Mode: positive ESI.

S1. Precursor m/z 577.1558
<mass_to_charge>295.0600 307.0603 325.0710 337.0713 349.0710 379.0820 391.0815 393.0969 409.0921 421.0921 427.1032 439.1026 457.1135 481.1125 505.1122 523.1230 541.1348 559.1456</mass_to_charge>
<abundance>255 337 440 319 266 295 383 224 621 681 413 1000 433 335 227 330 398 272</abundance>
<label>"C17H11O5+" "C18H11O5+" "C18H13O6+" "C19H13O6+" "C20H13O6+" "C21H15O7+ (loss of C6H14O7)" "" "" "C22H17O8+ (loss of C5H12O6)" "" "C22H19O9+ (loss of C5H10O5)" "C23H19O9+ (loss of C4H10O5)" "C23H21O10+ (loss of C4H8O4)" "C25H21O10+ (loss of C2H8O4)" "C27H21O10+ (loss of H8O4)" "C27H23O11+ (loss of 3 H2O)" "C27H25O12+ (loss of 2 H2O)" "C27H27O13+ (loss of H2O)"</label>
Call: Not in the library, but it fragments like 5,7-dihydroxy-3-(4-hydroxyphenyl)-6,8-bis[3,4,5-trihydroxy-6-(hydroxymethyl)oxan-2-yl]chromen-4-one (O=c1c(-c2ccc(O)cc2)coc2c(C3OC(CO)C(O)C(O)C3O)c(O)c(C3OC(CO)C(O)C(O)C3O)c(O)c12) offset by -18.0106 = -H2O. Ion formula C27H29O14+. The link is tentative. Elutes at 4.5 min.

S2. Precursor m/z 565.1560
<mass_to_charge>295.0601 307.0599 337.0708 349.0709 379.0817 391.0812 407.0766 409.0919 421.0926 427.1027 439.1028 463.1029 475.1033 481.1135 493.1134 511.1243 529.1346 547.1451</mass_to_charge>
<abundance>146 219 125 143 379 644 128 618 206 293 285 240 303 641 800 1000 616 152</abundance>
<label>"C17H11O5+" "C18H11O5+" "C19H13O6+" "" "" "" "" "" "C23H17O8+ (loss of C3H12O6)" "C22H19O9+ (loss of C4H10O5)" "C23H19O9+ (loss of C3H10O5)" "C25H19O9+ (loss of CH10O5)" "C26H19O9+ (loss of H10O5)" "C25H21O10+ (loss of CH8O4)" "C26H21O10+ (loss of H8O4)" "C26H23O11+ (loss of 3 H2O)" "C26H25O12+ (loss of 2 H2O)" ""</label>
Call: Formula C26H28O14, ion [M+H]+. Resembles Isoschaftoside (OC1C(O)COC(c2c(O)c(C3OC(CO)C(O)C(O)C3O)c3oc(-c4ccc(O)cc4)cc(=O)c3c2O)C1O) but not peak for peak; possibly an isomer. Alternative with the same formula: Schaftoside (O=c1cc(-c2ccc(O)cc2)oc2c(C3OCC(O)C(O)C3O)c(O)c(C3OC(CO)C(O)C(O)C3O)c(O)c12). Elutes at 4.5 min.

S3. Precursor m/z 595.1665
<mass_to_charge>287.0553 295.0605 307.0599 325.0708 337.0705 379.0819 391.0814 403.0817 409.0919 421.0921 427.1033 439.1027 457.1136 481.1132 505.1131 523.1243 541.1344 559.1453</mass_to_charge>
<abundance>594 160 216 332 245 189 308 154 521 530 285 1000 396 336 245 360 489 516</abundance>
<label>"C15H11O6+" "C17H11O5+" "C18H11O5+" "C18H13O6+" "C19H13O6+" "" "" "" "" "" "C22H19O9+ (loss of C5H12O6)" "" "C23H21O10+ (loss of C4H10O5)" "C25H21O10+ (loss of C2H10O5)" "C27H21O10+ (loss of H10O5)" "C27H23O11+ (loss of H8O4)" "C27H25O12+ (loss of 3 H2O)" "C27H27O13+ (loss of 2 H2O)"</label>
Call: [M+H]+ of Vicenin 2 (C27H30O15); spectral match. O=c1cc(-c2ccc(O)cc2)oc2c(C3OC(CO)C(O)C(O)C3O)c(O)c(C3OC(CO)C(O)C(O)C3O)c(O)c12. Elutes at 4.4 min.

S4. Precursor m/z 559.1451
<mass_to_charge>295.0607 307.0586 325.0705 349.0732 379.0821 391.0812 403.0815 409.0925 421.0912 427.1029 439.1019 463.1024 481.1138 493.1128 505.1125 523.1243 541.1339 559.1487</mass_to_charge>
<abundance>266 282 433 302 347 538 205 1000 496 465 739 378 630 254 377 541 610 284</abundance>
<label>"C17H11O5+" "" "C18H13O6+" "" "C21H15O7+ (loss of C6H12O6)" "C22H15O7+ (loss of C5H12O6)" "" "C22H17O8+ (loss of C5H10O5)" "C23H17O8+ (loss of C4H10O5)" "C22H19O9+ (loss of C5H8O4)" "C23H19O9+ (loss of C4H8O4)" "C25H19O9+ (loss of C2H8O4)" "C25H21O10+ (loss of C2H6O3)" "C26H21O10+ (loss of CH6O3)" "C27H21O10+ (loss of 3 H2O)" "C27H23O11+ (loss of 2 H2O)" "C27H25O12+ (loss of H2O)" "precursor"</label>
Call: Composition C27H27O13+; not identified further. Elutes at 4.4 min.

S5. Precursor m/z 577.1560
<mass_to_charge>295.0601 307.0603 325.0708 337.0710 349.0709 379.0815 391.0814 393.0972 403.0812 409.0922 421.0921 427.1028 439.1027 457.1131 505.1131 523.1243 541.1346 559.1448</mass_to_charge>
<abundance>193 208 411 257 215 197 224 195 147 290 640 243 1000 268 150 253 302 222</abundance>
<label>"C17H11O5+" "C18H11O5+" "C18H13O6+" "C19H13O6+" "C20H13O6+" "C21H15O7+ (loss of C6H14O7)" "" "" "" "C22H17O8+ (loss of C5H12O6)" "" "C22H19O9+ (loss of C5H10O5)" "C23H19O9+ (loss of C4H10O5)" "C23H21O10+ (loss of C4H8O4)" "C27H21O10+ (loss of H8O4)" "C27H23O11+ (loss of 3 H2O)" "C27H25O12+ (loss of 2 H2O)" "C27H27O13+ (loss of H2O)"</label>
Call: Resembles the [M+H]+ spectrum of 5,7-dihydroxy-3-(4-hydroxyphenyl)-6,8-bis[3,4,5-trihydroxy-6-(hydroxymethyl)oxan-2-yl]chromen-4-one (O=c1c(-c2ccc(O)cc2)coc2c(C3OC(CO)C(O)C(O)C3O)c(O)c(C3OC(CO)C(O)C(O)C3O)c(O)c12, m/z 595.1657); the precursor differs by -H2O. That gives C27H29O14+. Treat the relationship as a lead only. Elutes at 4.5 min.

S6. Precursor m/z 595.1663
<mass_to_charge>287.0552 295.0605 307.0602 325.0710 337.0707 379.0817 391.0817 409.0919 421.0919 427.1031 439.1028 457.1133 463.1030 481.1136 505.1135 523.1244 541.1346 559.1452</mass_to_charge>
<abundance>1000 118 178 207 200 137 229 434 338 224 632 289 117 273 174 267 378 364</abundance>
<label>"C15H11O6+" "C17H11O5+" "C18H11O5+" "C18H13O6+" "C19H13O6+" "" "" "" "" "C22H19O9+ (loss of C5H12O6)" "" "C23H21O10+ (loss of C4H10O5)" "C25H19O9+ (loss of C2H12O6)" "C25H21O10+ (loss of C2H10O5)" "C27H21O10+ (loss of H10O5)" "C27H23O11+ (loss of H8O4)" "C27H25O12+ (loss of 3 H2O)" "C27H27O13+ (loss of 2 H2O)"</label>
Call: Composition C27H31O15+; not identified further. Elutes at 4.5 min.

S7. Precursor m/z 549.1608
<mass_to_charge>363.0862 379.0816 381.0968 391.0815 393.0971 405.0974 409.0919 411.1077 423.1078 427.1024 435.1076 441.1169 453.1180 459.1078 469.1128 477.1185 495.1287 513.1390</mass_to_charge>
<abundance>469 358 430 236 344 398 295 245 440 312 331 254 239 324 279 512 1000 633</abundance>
<label>"" "" "C21H17O7+ (loss of C5H12O6)" "" "" "C23H17O7+ (loss of C3H12O6)" "" "C22H19O8+ (loss of C4H10O5)" "C23H19O8+ (loss of C3H10O5)" "C22H19O9+ (loss of C4H10O4)" "C24H19O8+ (loss of C2H10O5)" "" "C24H21O9+ (loss of C2H8O4)" "C26H19O8+ (loss of H10O5)" "C24H21O10+ (loss of C2H8O3)" "C26H21O9+ (loss of H8O4)" "C26H23O10+ (loss of 3 H2O)" "C26H25O11+ (loss of 2 H2O)"</label>
Call: Likely formula C26H28O13 ([M+H]+, ion C26H29O13+). Class: Flavonoids. Elutes at 4.5 min.
Possible structures for C26H28O13 [M+H]+ (probability): CC1OC(c2c(O)c(C3OCC(O)C(O)C3O)c3oc(-c4ccc(O)cc4)cc(=O)c3c2O)C(O)C(O)C1O (in silico): 0.08; CC1OC(c2c(O)c(C3OCC(O)C(O)C3O)c(O)c3c(=O)cc(-c4ccc(O)cc4)oc23)C(O)C(O)C1O (in silico): 0.04; something else: 0.88

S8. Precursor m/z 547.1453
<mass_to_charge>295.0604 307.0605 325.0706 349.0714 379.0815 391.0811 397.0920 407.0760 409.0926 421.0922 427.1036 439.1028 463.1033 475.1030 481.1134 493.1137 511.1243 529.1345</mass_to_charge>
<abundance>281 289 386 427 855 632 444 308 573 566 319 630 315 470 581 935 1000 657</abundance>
<label>"C17H11O5+" "C18H11O5+" "C18H13O6+" "C20H13O6+ (loss of C6H14O7)" "C21H15O7+ (loss of C5H12O6)" "" "C21H17O8+ (loss of C5H10O5)" "" "C22H17O8+ (loss of C4H10O5)" "C23H17O8+ (loss of C3H10O5)" "C22H19O9+ (loss of C4H8O4)" "C23H19O9+ (loss of C3H8O4)" "C25H19O9+ (loss of CH8O4)" "C26H19O9+ (loss of H8O4)" "C25H21O10+ (loss of CH6O3)" "C26H21O10+ (loss of 3 H2O)" "C26H23O11+ (loss of 2 H2O)" "C26H25O12+ (loss of H2O)"</label>
Call: Composition C26H27O13+; not identified further. Elutes at 4.5 min.

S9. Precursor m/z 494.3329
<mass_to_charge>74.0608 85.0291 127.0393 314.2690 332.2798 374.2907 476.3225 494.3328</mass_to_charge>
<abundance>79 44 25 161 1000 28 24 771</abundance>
<label>"C3H8NO+" "C4H5O2+" "" "C18H36NO3+ (loss of C6H12O6)" "C18H38NO4+ (loss of C6H10O5)" "" "" "precursor"</label>
Call: Composition C24H48NO9+; not identified further. Elutes at 4.5 min.

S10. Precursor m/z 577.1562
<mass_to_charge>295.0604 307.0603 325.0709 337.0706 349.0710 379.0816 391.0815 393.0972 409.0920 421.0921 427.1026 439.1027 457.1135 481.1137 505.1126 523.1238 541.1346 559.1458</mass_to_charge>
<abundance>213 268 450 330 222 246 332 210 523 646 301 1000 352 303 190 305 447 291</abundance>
<label>"C17H11O5+" "C18H11O5+" "C18H13O6+" "C19H13O6+" "C20H13O6+" "C21H15O7+ (loss of C6H14O7)" "" "" "C22H17O8+ (loss of C5H12O6)" "" "C22H19O9+ (loss of C5H10O5)" "C23H19O9+ (loss of C4H10O5)" "C23H21O10+ (loss of C4H8O4)" "C25H21O10+ (loss of C2H8O4)" "C27H21O10+ (loss of H8O4)" "C27H23O11+ (loss of 3 H2O)" "C27H25O12+ (loss of 2 H2O)" "C27H27O13+ (loss of H2O)"</label>
Call: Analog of 5,7-dihydroxy-3-(4-hydroxyphenyl)-6,8-bis[3,4,5-trihydroxy-6-(hydroxymethyl)oxan-2-yl]chromen-4-one (O=c1c(-c2ccc(O)cc2)coc2c(C3OC(CO)C(O)C(O)C3O)c(O)c(C3OC(CO)C(O)C(O)C3O)c(O)c12); mass difference -18.0106, -H2O. That gives C27H29O14+. The link is tentative. Elutes at 4.4 min.

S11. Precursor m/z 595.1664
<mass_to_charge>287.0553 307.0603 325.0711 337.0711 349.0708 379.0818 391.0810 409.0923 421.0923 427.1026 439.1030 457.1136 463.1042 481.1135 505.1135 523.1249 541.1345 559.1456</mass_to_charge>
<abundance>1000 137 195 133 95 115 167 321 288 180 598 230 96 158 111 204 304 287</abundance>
<label>"C15H11O6+" "C18H11O5+" "C18H13O6+" "C19H13O6+" "" "" "" "" "" "C22H19O9+ (loss of C5H12O6)" "" "C23H21O10+ (loss of C4H10O5)" "C25H19O9+ (loss of C2H12O6)" "C25H21O10+ (loss of C2H10O5)" "C27H21O10+ (loss of H10O5)" "C27H23O11+ (loss of H8O4)" "C27H25O12+ (loss of 3 H2O)" "C27H27O13+ (loss of 2 H2O)"</label>
Call: Composition C27H31O15+; not identified further. Elutes at 4.4 min.

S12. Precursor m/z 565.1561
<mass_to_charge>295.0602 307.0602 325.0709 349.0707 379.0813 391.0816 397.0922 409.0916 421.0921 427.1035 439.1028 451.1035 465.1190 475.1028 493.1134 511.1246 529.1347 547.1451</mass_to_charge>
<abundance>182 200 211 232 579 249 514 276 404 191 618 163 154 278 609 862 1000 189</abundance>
<label>"C17H11O5+" "C18H11O5+" "C18H13O6+" "" "" "" "C21H17O8+ (loss of C5H12O6)" "" "C23H17O8+ (loss of C3H12O6)" "C22H19O9+ (loss of C4H10O5)" "C23H19O9+ (loss of C3H10O5)" "C24H19O9+ (loss of C2H10O5)" "" "C26H19O9+ (loss of H10O5)" "C26H21O10+ (loss of H8O4)" "C26H23O11+ (loss of 3 H2O)" "C26H25O12+ (loss of 2 H2O)" ""</label>
Call: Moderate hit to Schaftoside, O=c1cc(-c2ccc(O)cc2)oc2c(C3OCC(O)C(O)C3O)c(O)c(C3OC(CO)C(O)C(O)C3O)c(O)c12; C26H28O14 as [M+H]+. The formula is firmer than the structure. Could also be Isoschaftoside (O=c1cc(-c2ccc(O)cc2)oc2c(C3OC(CO)C(O)C(O)C3O)c(O)c(C3OCC(O)C(O)C3O)c(O)c12). Elutes at 4.4 min.

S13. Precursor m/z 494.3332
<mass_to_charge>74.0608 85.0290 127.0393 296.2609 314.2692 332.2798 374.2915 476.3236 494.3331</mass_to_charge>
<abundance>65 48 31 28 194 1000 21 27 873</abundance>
<label>"C3H8NO+" "C4H5O2+" "" "" "C18H36NO3+ (loss of C6H12O6)" "C18H38NO4+ (loss of C6H10O5)" "" "" "precursor"</label>
Call: Likely formula C24H47NO9 ([M+H]+, ion C24H48NO9+). Class: Fatty Acyls. Elutes at 4.4 min.

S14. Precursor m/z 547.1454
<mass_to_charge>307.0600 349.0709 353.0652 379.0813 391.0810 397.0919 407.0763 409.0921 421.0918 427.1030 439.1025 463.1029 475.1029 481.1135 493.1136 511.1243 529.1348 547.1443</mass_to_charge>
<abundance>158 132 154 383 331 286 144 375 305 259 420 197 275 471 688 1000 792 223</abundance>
<label>"C18H11O5+" "C20H13O6+ (loss of C6H14O7)" "C19H13O7+ (loss of C7H14O6)" "C21H15O7+ (loss of C5H12O6)" "" "C21H17O8+ (loss of C5H10O5)" "" "C22H17O8+ (loss of C4H10O5)" "C23H17O8+ (loss of C3H10O5)" "C22H19O9+ (loss of C4H8O4)" "C23H19O9+ (loss of C3H8O4)" "C25H19O9+ (loss of CH8O4)" "C26H19O9+ (loss of H8O4)" "C25H21O10+ (loss of CH6O3)" "C26H21O10+ (loss of 3 H2O)" "C26H23O11+ (loss of 2 H2O)" "C26H25O12+ (loss of H2O)" "precursor"</label>
Call: Composition C26H27O13+; not identified further. Elutes at 4.5 min.

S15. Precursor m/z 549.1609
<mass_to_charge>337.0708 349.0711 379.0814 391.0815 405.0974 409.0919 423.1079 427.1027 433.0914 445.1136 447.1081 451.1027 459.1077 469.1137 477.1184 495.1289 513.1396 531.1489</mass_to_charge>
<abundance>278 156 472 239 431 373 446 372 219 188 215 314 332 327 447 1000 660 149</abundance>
<label>"C19H13O6+" "" "" "" "C23H17O7+ (loss of C3H12O6)" "" "C23H19O8+ (loss of C3H10O5)" "C22H19O9+ (loss of C4H10O4)" "C24H17O8+ (loss of C2H12O5)" "C22H21O10+ (loss of C4H8O3)" "C25H19O8+ (loss of CH10O5)" "C24H19O9+ (loss of C2H10O4)" "C26H19O8+ (loss of H10O5)" "C24H21O10+ (loss of C2H8O3)" "C26H21O9+ (loss of H8O4)" "C26H23O10+ (loss of 3 H2O)" "C26H25O11+ (loss of 2 H2O)" "C26H27O12+ (loss of H2O)"</label>
Call: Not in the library, but it fragments like Isoviolanthin (CC1OC(c2c(O)c(C3OC(CO)C(O)C(O)C3O)c3oc(-c4ccc(O)cc4)cc(=O)c3c2O)C(O)C(O)C1O) offset by -30.0106 = -CH2O. Ion C26H29O13+, neutral C26H28O13. The link is tentative. Elutes at 4.4 min.

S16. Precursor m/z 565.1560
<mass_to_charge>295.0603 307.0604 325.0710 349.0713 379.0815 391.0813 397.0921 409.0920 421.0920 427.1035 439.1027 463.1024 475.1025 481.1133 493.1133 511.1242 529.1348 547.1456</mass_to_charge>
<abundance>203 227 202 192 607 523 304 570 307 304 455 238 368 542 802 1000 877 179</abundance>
<label>"C17H11O5+" "C18H11O5+" "C18H13O6+" "" "" "" "C21H17O8+ (loss of C5H12O6)" "" "C23H17O8+ (loss of C3H12O6)" "C22H19O9+ (loss of C4H10O5)" "C23H19O9+ (loss of C3H10O5)" "C25H19O9+ (loss of CH10O5)" "C26H19O9+ (loss of H10O5)" "C25H21O10+ (loss of CH8O4)" "C26H21O10+ (loss of H8O4)" "C26H23O11+ (loss of 3 H2O)" "C26H25O12+ (loss of 2 H2O)" "C26H27O13+ (loss of H2O)"</label>
Call: Schaftoside, O=c1cc(-c2ccc(O)cc2)oc2c(C3OCC(O)C(O)C3O)c(O)c(C3OC(CO)C(O)C(O)C3O)c(O)c12 or a close isomer (C26H28O14, [M+H]+). Elutes at 4.5 min.
Possible structures for C26H28O14 [M+H]+ (probability): Schaftoside, O=c1cc(-c2ccc(O)cc2)oc2c(C3OCC(O)C(O)C3O)c(O)c(C3OC(CO)C(O)C(O)C3O)c(O)c12: 0.12; Isoschaftoside, O=c1cc(-c2ccc(O)cc2)oc2c(C3OC(CO)C(O)C(O)C3O)c(O)c(C3OCC(O)C(O)C3O)c(O)c12: 0.09; something else: 0.79

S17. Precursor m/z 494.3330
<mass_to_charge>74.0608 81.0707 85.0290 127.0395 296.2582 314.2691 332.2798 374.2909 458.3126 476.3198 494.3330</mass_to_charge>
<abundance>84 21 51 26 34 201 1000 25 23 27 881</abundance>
<label>"C3H8NO+" "" "C4H5O2+" "" "" "C18H36NO3+ (loss of C6H12O6)" "C18H38NO4+ (loss of C6H10O5)" "" "" "" "precursor"</label>
Call: Likely formula C24H47NO9 ([M+H]+, ion C24H48NO9+). Class: Fatty Acyls. Elutes at 4.4 min.

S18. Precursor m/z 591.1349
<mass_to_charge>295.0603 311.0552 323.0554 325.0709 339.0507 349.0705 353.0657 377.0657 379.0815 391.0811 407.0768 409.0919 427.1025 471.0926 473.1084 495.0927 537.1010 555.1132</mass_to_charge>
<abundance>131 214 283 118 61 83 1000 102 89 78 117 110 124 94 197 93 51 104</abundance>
<label>"C17H11O5+" "C17H11O6+" "C18H11O6+" "C18H13O6+" "C18H11O7+" "C20H13O6+" "C19H13O7+" "C21H13O7+" "C21H15O7+" "C22H15O7+" "C22H15O8+ (loss of C5H12O7)" "C22H17O8+ (loss of C5H10O7)" "C22H19O9+ (loss of C5H8O6)" "C23H19O11+ (loss of C4H8O4)" "C23H21O11+ (loss of C4H6O4)" "C25H19O11+ (loss of C2H8O4)" "" "C27H23O13+ (loss of 2 H2O)"</label>
Call: Likely formula C27H26O15 ([M+H]+, ion C27H27O15+). Elutes at 4.5 min.

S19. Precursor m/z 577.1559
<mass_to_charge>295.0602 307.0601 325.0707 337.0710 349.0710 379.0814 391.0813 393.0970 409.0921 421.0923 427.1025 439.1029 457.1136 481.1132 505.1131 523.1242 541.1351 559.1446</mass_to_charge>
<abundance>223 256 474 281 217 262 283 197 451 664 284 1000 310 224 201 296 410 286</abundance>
<label>"C17H11O5+" "C18H11O5+" "C18H13O6+" "C19H13O6+" "C20H13O6+" "C21H15O7+ (loss of C6H14O7)" "" "" "C22H17O8+ (loss of C5H12O6)" "" "C22H19O9+ (loss of C5H10O5)" "C23H19O9+ (loss of C4H10O5)" "C23H21O10+ (loss of C4H8O4)" "C25H21O10+ (loss of C2H8O4)" "C27H21O10+ (loss of H8O4)" "C27H23O11+ (loss of 3 H2O)" "C27H25O12+ (loss of 2 H2O)" "C27H27O13+ (loss of H2O)"</label>
Call: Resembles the [M+H]+ spectrum of 5,7-dihydroxy-3-(4-hydroxyphenyl)-6,8-bis[3,4,5-trihydroxy-6-(hydroxymethyl)oxan-2-yl]chromen-4-one (O=c1c(-c2ccc(O)cc2)coc2c(C3OC(CO)C(O)C(O)C3O)c(O)c(C3OC(CO)C(O)C(O)C3O)c(O)c12, m/z 595.1657); the precursor differs by -H2O. That gives C27H29O14+. The scaffold is a hypothesis. Elutes at 4.4 min.

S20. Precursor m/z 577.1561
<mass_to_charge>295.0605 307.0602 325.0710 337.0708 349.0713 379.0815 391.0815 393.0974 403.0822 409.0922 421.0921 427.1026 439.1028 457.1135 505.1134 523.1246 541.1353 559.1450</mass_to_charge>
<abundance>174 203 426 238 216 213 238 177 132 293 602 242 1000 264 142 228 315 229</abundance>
<label>"C17H11O5+" "C18H11O5+" "C18H13O6+" "C19H13O6+" "C20H13O6+" "C21H15O7+ (loss of C6H14O7)" "" "" "" "C22H17O8+ (loss of C5H12O6)" "" "C22H19O9+ (loss of C5H10O5)" "C23H19O9+ (loss of C4H10O5)" "C23H21O10+ (loss of C4H8O4)" "C27H21O10+ (loss of H8O4)" "C27H23O11+ (loss of 3 H2O)" "C27H25O12+ (loss of 2 H2O)" "C27H27O13+ (loss of H2O)"</label>
Call: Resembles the [M+H]+ spectrum of 5,7-dihydroxy-3-(4-hydroxyphenyl)-6,8-bis[3,4,5-trihydroxy-6-(hydroxymethyl)oxan-2-yl]chromen-4-one (O=c1c(-c2ccc(O)cc2)coc2c(C3OC(CO)C(O)C(O)C3O)c(O)c(C3OC(CO)C(O)C(O)C3O)c(O)c12, m/z 595.1657); the precursor differs by -H2O. Ion formula C27H29O14+. The link is tentative. Elutes at 4.5 min.

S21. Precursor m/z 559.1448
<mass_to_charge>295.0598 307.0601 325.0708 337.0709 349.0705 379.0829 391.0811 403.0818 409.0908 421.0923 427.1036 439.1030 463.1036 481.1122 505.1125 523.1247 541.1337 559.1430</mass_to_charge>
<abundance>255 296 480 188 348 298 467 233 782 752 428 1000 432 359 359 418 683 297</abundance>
<label>"C17H11O5+" "C18H11O5+" "C18H13O6+" "C19H13O6+" "C20H13O6+" "C21H15O7+ (loss of C6H12O6)" "C22H15O7+ (loss of C5H12O6)" "" "" "C23H17O8+ (loss of C4H10O5)" "C22H19O9+ (loss of C5H8O4)" "C23H19O9+ (loss of C4H8O4)" "C25H19O9+ (loss of C2H8O4)" "C25H21O10+ (loss of C2H6O3)" "C27H21O10+ (loss of 3 H2O)" "C27H23O11+ (loss of 2 H2O)" "C27H25O12+ (loss of H2O)" "precursor"</label>
Call: Composition C27H27O13+; not identified further. Another ion of the same compound would help confirm this. Elutes at 4.5 min.

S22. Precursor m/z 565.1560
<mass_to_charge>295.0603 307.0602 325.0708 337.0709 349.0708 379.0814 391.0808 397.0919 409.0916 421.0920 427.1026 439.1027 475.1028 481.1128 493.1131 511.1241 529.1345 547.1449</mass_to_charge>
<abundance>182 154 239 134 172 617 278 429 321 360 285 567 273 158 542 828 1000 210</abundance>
<label>"C17H11O5+" "C18H11O5+" "C18H13O6+" "C19H13O6+" "" "" "" "C21H17O8+ (loss of C5H12O6)" "" "C23H17O8+ (loss of C3H12O6)" "C22H19O9+ (loss of C4H10O5)" "C23H19O9+ (loss of C3H10O5)" "C26H19O9+ (loss of H10O5)" "C25H21O10+ (loss of CH8O4)" "C26H21O10+ (loss of H8O4)" "C26H23O11+ (loss of 3 H2O)" "C26H25O12+ (loss of 2 H2O)" "C26H27O13+ (loss of H2O)"</label>
Call: Schaftoside, O=c1cc(-c2ccc(O)cc2)oc2c(C3OCC(O)C(O)C3O)c(O)c(C3OC(CO)C(O)C(O)C3O)c(O)c12 or a close isomer (C26H28O14, [M+H]+). Elutes at 4.4 min.
Possible structures for C26H28O14 [M+H]+ (probability): Schaftoside, O=c1cc(-c2ccc(O)cc2)oc2c(C3OCC(O)C(O)C3O)c(O)c(C3OC(CO)C(O)C(O)C3O)c(O)c12: 0.12; Isoschaftoside, O=c1cc(-c2ccc(O)cc2)oc2c(C3OC(CO)C(O)C(O)C3O)c(O)c(C3OCC(O)C(O)C3O)c(O)c12: 0.09; something else: 0.79

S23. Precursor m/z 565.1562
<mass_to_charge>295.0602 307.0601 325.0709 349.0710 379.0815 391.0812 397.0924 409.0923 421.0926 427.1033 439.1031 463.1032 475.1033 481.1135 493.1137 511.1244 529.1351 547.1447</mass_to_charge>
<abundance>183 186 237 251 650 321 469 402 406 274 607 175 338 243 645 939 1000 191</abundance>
<label>"C17H11O5+" "C18H11O5+" "C18H13O6+" "" "" "" "C21H17O8+ (loss of C5H12O6)" "" "C23H17O8+ (loss of C3H12O6)" "C22H19O9+ (loss of C4H10O5)" "C23H19O9+ (loss of C3H10O5)" "C25H19O9+ (loss of CH10O5)" "C26H19O9+ (loss of H10O5)" "C25H21O10+ (loss of CH8O4)" "C26H21O10+ (loss of H8O4)" "C26H23O11+ (loss of 3 H2O)" "C26H25O12+ (loss of 2 H2O)" "C26H27O13+ (loss of H2O)"</label>
Call: Schaftoside, O=c1cc(-c2ccc(O)cc2)oc2c(C3OCC(O)C(O)C3O)c(O)c(C3OC(CO)C(O)C(O)C3O)c(O)c12 or a close isomer (C26H28O14, [M+H]+). Elutes at 4.4 min.
Possible structures for C26H28O14 [M+H]+ (probability): Schaftoside, O=c1cc(-c2ccc(O)cc2)oc2c(C3OCC(O)C(O)C3O)c(O)c(C3OC(CO)C(O)C(O)C3O)c(O)c12: 0.12; Isoschaftoside, O=c1cc(-c2ccc(O)cc2)oc2c(C3OC(CO)C(O)C(O)C3O)c(O)c(C3OCC(O)C(O)C3O)c(O)c12: 0.09; something else: 0.79

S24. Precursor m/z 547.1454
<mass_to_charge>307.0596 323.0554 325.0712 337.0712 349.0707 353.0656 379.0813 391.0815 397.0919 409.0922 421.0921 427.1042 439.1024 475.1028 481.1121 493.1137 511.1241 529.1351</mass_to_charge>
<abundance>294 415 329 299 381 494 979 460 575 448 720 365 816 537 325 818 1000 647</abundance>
<label>"C18H11O5+" "C18H11O6+" "C18H13O6+" "C19H13O6+" "C20H13O6+ (loss of C6H14O7)" "C19H13O7+ (loss of C7H14O6)" "C21H15O7+ (loss of C5H12O6)" "" "C21H17O8+ (loss of C5H10O5)" "C22H17O8+ (loss of C4H10O5)" "C23H17O8+ (loss of C3H10O5)" "C22H19O9+ (loss of C4H8O4)" "C23H19O9+ (loss of C3H8O4)" "C26H19O9+ (loss of H8O4)" "C25H21O10+ (loss of CH6O3)" "C26H21O10+ (loss of 3 H2O)" "C26H23O11+ (loss of 2 H2O)" "C26H25O12+ (loss of H2O)"</label>
Call: Composition C26H27O13+; not identified further. Class: Flavonoids. Elutes at 4.5 min.

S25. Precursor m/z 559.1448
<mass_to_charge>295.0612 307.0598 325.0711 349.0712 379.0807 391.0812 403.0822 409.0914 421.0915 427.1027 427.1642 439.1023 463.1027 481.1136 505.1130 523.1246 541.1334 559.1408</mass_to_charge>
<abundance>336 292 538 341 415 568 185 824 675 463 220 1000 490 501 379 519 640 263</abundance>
<label>"C17H11O5+" "C18H11O5+" "C18H13O6+" "C20H13O6+" "C21H15O7+ (loss of C6H12O6)" "C22H15O7+ (loss of C5H12O6)" "" "C22H17O8+ (loss of C5H10O5)" "C23H17O8+ (loss of C4H10O5)" "C22H19O9+ (loss of C5H8O4)" "" "C23H19O9+ (loss of C4H8O4)" "C25H19O9+ (loss of C2H8O4)" "C25H21O10+ (loss of C2H6O3)" "C27H21O10+ (loss of 3 H2O)" "C27H23O11+ (loss of 2 H2O)" "C27H25O12+ (loss of H2O)" "precursor"</label>
Call: Composition C27H27O13+; not identified further. Elutes at 4.5 min.

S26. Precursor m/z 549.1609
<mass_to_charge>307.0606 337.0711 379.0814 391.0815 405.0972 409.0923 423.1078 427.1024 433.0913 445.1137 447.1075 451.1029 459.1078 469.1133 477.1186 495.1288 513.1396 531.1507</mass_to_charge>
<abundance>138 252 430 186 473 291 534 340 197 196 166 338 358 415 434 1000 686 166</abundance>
<label>"C18H11O5+" "C19H13O6+" "" "" "C23H17O7+ (loss of C3H12O6)" "" "C23H19O8+ (loss of C3H10O5)" "C22H19O9+ (loss of C4H10O4)" "C24H17O8+ (loss of C2H12O5)" "C22H21O10+ (loss of C4H8O3)" "C25H19O8+ (loss of CH10O5)" "C24H19O9+ (loss of C2H10O4)" "C26H19O8+ (loss of H10O5)" "C24H21O10+ (loss of C2H8O3)" "C26H21O9+ (loss of H8O4)" "C26H23O10+ (loss of 3 H2O)" "C26H25O11+ (loss of 2 H2O)" "C26H27O12+ (loss of H2O)"</label>
Call: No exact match. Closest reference: Isoviolanthin, CC1OC(c2c(O)c(C3OC(CO)C(O)C(O)C3O)c3oc(-c4ccc(O)cc4)cc(=O)c3c2O)C(O)C(O)C1O ([M+H]+ 579.1708), shifted by -30.0106 (-CH2O). Formula C26H28O13, [M+H]+. Treat the relationship as a lead only. Elutes at 4.4 min.

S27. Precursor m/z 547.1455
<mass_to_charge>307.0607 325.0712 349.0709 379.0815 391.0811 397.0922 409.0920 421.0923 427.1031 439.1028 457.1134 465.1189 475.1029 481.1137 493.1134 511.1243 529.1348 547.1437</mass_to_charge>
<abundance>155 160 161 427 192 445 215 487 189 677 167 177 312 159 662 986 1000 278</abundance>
<label>"C18H11O5+" "C18H13O6+" "C20H13O6+ (loss of C6H14O7)" "C21H15O7+ (loss of C5H12O6)" "" "C21H17O8+ (loss of C5H10O5)" "C22H17O8+ (loss of C4H10O5)" "C23H17O8+ (loss of C3H10O5)" "C22H19O9+ (loss of C4H8O4)" "C23H19O9+ (loss of C3H8O4)" "C23H21O10+ (loss of C3H6O3)" "C25H21O9+ (loss of CH6O4)" "C26H19O9+ (loss of H8O4)" "C25H21O10+ (loss of CH6O3)" "C26H21O10+ (loss of 3 H2O)" "C26H23O11+ (loss of 2 H2O)" "C26H25O12+ (loss of H2O)" "precursor"</label>
Call: Composition C26H27O13+; not identified further. Elutes at 4.4 min.

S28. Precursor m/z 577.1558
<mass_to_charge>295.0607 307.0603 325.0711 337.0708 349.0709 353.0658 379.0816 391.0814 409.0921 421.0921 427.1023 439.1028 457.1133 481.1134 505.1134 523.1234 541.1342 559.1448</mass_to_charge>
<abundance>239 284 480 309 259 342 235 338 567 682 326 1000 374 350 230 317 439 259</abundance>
<label>"C17H11O5+" "C18H11O5+" "C18H13O6+" "C19H13O6+" "C20H13O6+" "" "C21H15O7+ (loss of C6H14O7)" "" "C22H17O8+ (loss of C5H12O6)" "" "C22H19O9+ (loss of C5H10O5)" "C23H19O9+ (loss of C4H10O5)" "C23H21O10+ (loss of C4H8O4)" "C25H21O10+ (loss of C2H8O4)" "C27H21O10+ (loss of H8O4)" "C27H23O11+ (loss of 3 H2O)" "C27H25O12+ (loss of 2 H2O)" "C27H27O13+ (loss of H2O)"</label>
Call: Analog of 5,7-dihydroxy-3-(4-hydroxyphenyl)-6,8-bis[3,4,5-trihydroxy-6-(hydroxymethyl)oxan-2-yl]chromen-4-one (O=c1c(-c2ccc(O)cc2)coc2c(C3OC(CO)C(O)C(O)C3O)c(O)c(C3OC(CO)C(O)C(O)C3O)c(O)c12); mass difference -18.0106, -H2O. Ion formula C27H29O14+. The scaffold is a hypothesis. Elutes at 4.4 min.

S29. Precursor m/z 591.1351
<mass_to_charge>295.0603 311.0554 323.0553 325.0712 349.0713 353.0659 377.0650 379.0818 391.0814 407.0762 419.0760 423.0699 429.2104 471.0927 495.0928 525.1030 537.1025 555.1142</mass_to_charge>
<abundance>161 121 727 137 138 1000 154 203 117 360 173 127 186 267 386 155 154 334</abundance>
<label>"C17H11O5+" "C17H11O6+" "C18H11O6+" "C18H13O6+" "C20H13O6+" "C19H13O7+" "C21H13O7+" "C21H15O7+" "C22H15O7+" "C22H15O8+ (loss of C5H12O7)" "" "" "" "C23H19O11+ (loss of C4H8O4)" "C25H19O11+ (loss of C2H8O4)" "C26H21O12+ (loss of CH6O3)" "C27H21O12+ (loss of 3 H2O)" "C27H23O13+ (loss of 2 H2O)"</label>
Call: Likely formula C27H26O15 ([M+H]+, ion C27H27O15+). Elutes at 4.4 min.

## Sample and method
Species: Mucuna pruriens
Instrument: Orbitrap Fusion
Material: leaf
Setting: botanical garden, adult live plants
Title: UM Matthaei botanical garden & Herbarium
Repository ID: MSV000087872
